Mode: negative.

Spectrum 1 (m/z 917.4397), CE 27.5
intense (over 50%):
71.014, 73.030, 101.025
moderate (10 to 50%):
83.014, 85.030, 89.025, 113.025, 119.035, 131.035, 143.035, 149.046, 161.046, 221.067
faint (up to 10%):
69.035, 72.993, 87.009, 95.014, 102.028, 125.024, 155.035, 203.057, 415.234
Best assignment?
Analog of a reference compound (COC1C(O)C(OC2CCC3(C)C(CCC45CCC6C7(COC(=O)C7)OC4(O)C6(C)CCC35)C2)OC(C)C1OC1OC(CO)C(OC2OC(CO)C(O)C(O)C2O)C(O)C1O); mass difference +44.0262, +C2H4O. That gives C44H70O20 ([M-H]-). The link is tentative. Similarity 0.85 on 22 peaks.
Annotated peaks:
- 69.035 C4H5O-
- 71.014 C3H3O2-
- 72.993 C2HO3-
- 73.030 C3H5O2-
- 83.014 C4H3O2-
- 85.030 C4H5O2-
- 87.009 C3H3O3-
- 89.025 C3H5O3-
- 95.014 C5H3O2-
- 101.025 C4H5O3-
- 113.025 C5H5O3-
- 119.035 C4H7O4-
- 125.024 C6H5O3-
- 131.035 C5H7O4-
- 143.035 C6H7O4-
- 155.035 C7H7O4-
- 161.046 C6H9O5-
- 203.057 C8H11O6-
- 221.067 C8H13O7-

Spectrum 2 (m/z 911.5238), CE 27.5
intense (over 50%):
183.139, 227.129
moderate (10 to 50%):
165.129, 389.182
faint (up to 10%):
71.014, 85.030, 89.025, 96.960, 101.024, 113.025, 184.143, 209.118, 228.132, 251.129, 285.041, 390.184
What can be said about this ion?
Not annotated.

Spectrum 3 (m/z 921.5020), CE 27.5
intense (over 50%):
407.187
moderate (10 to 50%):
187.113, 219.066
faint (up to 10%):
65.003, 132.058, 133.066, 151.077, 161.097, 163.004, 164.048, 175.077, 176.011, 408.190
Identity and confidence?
Unknown.

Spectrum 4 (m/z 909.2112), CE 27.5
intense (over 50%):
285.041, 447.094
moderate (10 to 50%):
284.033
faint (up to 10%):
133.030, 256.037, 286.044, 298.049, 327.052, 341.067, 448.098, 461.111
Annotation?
No annotation.

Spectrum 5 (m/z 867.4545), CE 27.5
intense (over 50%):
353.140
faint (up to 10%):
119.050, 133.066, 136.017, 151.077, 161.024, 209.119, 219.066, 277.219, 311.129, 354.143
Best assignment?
No confident match or formula.

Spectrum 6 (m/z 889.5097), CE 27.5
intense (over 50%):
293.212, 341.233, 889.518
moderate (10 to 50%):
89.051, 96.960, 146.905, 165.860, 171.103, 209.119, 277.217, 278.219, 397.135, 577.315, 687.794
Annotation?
Unknown.

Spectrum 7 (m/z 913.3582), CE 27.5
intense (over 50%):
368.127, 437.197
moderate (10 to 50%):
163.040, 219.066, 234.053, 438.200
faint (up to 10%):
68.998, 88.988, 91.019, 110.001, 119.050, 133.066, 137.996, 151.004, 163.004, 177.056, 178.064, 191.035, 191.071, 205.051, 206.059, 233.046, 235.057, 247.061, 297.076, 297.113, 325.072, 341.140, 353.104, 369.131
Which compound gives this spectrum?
Unknown.

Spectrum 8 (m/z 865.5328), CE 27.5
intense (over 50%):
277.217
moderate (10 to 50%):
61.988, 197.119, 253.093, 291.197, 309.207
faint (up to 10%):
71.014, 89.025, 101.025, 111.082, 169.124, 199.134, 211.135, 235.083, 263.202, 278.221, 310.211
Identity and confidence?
Not annotated.

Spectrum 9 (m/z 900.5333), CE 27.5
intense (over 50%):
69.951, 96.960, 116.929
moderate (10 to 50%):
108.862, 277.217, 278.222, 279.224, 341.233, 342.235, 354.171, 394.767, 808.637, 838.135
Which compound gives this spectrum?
No confident match or formula.

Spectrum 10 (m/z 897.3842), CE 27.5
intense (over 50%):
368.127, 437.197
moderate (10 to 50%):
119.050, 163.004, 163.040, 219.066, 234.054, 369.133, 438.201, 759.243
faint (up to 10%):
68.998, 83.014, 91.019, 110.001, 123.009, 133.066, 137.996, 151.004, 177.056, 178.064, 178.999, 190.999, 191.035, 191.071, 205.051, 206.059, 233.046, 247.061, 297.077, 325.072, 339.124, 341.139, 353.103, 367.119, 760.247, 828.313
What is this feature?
Not annotated.

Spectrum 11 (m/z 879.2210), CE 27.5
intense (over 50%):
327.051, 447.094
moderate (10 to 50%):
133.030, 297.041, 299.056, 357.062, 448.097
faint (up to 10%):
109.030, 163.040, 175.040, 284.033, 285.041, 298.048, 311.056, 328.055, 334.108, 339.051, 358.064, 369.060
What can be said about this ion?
Not annotated.

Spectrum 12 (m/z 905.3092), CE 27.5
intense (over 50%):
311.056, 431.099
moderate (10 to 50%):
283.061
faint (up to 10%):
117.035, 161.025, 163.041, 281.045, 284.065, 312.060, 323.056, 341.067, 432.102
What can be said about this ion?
No confident match or formula.

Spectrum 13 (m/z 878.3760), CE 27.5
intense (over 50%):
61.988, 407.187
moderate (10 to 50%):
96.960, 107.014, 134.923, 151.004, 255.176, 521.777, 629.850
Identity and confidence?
Not annotated.

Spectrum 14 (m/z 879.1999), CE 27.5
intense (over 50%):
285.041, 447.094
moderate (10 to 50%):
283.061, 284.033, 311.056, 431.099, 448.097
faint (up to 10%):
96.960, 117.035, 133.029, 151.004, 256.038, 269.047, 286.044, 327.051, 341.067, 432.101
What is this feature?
No annotation.

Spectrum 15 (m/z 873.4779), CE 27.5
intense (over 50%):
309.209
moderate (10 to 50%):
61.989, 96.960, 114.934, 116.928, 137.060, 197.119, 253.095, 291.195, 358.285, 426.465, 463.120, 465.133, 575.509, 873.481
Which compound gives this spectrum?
Not annotated.

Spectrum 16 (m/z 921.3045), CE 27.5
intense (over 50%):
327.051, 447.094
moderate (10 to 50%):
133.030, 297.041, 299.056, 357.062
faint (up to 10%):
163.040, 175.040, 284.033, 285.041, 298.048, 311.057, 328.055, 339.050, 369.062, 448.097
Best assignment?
No confident match or formula.

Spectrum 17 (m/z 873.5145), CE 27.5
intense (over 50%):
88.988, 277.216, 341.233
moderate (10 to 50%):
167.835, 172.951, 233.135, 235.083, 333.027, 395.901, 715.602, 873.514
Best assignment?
Unknown.

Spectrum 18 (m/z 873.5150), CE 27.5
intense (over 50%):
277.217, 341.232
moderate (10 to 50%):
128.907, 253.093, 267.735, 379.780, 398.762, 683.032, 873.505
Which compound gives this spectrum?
Not annotated.

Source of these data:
Source given for the study: Rhynchosia volubilis
Instrument: Q Exactive
Project: Reference metabolome of Rhynchosia volubilis, several tissues, redundant spectra removed
